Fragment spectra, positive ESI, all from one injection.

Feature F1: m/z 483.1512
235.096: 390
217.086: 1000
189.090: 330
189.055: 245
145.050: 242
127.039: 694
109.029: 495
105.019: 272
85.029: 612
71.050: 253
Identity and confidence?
Ion C22H27O12+, likely [M+H]+ of C22H26O12; structure open. Confidence 0.95. tR 5.4 min.

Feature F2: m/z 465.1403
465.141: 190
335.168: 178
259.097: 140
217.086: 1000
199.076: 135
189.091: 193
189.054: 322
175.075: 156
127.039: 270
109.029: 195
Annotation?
Main product ions: 217.086 C13H13O3+, 189.091 C12H13O2+, 189.054 C11H9O3+, 175.075 C11H11O2+, 127.039 C6H7O3+, 109.029 C6H5O2+. The ion is C22H25O11+. Confidence 0.99. tR 5.4 min.

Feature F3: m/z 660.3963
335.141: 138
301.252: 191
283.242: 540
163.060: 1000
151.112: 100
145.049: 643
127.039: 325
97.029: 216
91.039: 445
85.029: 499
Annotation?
Ion C33H58NO12+, likely [M+NH4]+ of C33H54O12; structure open. Confidence 0.97. tR 5.3 min.

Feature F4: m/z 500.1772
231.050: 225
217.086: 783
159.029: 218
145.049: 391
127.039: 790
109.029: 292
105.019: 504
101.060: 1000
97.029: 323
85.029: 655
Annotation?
Assigned ions: 217.086 C13H13O3+, 145.049 C6H9O4+, 127.039 C6H7O3+, 105.019 C3H5O4+, 101.060 C5H9O2+, 85.029 C4H5O2+. Ion C22H30NO12+, likely [M+NH4]+ of C22H26O12; structure open. Confidence 0.97. tR 5.4 min.

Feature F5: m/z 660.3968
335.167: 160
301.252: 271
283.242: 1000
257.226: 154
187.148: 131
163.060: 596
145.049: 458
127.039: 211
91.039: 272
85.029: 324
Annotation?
Main product ions: 301.252 C21H33O+, 283.242 C21H31+, 163.060 C6H11O5+, 145.049 C6H9O4+, 91.039 C3H7O3+, 85.029 C4H5O2+. Ion C33H58NO12+, likely [M+NH4]+ of C33H54O12; structure open. Confidence 0.97. tR 5.4 min.

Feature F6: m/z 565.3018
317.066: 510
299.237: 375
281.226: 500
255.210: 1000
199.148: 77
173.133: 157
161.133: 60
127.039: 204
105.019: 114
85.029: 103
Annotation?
The ion is C30H45O10+. Confidence 0.96. tR 5.4 min.

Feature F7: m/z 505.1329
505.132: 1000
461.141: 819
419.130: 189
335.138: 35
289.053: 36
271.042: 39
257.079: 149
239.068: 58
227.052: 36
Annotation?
Fragments: 461.141 C21H26NaO10+, 419.130 C19H24NaO9+, 257.079 C13H14NaO4+, 239.068 C13H12NaO3+. Ion C22H26NaO12+, likely [M+Na]+ of C22H26O12; structure open. Confidence 0.99. tR 5.5 min.

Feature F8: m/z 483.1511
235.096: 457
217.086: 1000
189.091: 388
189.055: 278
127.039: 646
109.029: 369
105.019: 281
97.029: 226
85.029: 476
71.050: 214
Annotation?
Assigned ions: 217.086 C13H13O3+, 127.039 C6H7O3+, 85.029 C4H5O2+. Ion C22H27O12+, likely [M+H]+ of C22H26O12; structure open. Confidence 0.97. tR 5.4 min.

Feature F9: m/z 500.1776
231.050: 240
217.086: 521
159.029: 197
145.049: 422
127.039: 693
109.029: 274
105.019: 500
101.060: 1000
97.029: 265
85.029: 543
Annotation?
Ion C22H30NO12+, likely [M+NH4]+ of C22H26O12; structure open. Confidence 0.97. tR 5.4 min.

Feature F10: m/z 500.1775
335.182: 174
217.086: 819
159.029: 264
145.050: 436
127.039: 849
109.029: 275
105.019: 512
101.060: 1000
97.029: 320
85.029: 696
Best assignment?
Peaks explained: 217.086 C13H13O3+, 127.039 C6H7O3+, 101.060 C5H9O2+. Ion C22H30NO12+, likely [M+NH4]+ of C22H26O12; structure open. Confidence 0.96. tR 5.4 min.

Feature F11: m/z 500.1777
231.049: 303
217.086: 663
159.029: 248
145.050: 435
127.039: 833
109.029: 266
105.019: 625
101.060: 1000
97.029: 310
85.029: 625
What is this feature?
Ion C22H30NO12+, likely [M+NH4]+ of C22H26O12; structure open. Confidence 0.96. tR 5.4 min.

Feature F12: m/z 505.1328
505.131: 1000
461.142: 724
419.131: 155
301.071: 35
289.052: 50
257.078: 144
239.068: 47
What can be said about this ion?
Fragment formulas: 461.142 C21H26NaO10+, 419.131 C19H24NaO9+, 301.071 C16H13O6+, 289.052 C9H14NaO9+, 257.078 C13H14NaO4+, 239.068 C13H12NaO3+. Ion C22H26NaO12+, likely [M+Na]+ of C22H26O12; structure open. Confidence 0.99. tR 5.4 min.

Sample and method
Sample origin: Matricaria chamomilla var. recutita
Acquired on: Orbitrap Fusion
Material: stem
Setting: botanical garden, adult live plants
Dataset: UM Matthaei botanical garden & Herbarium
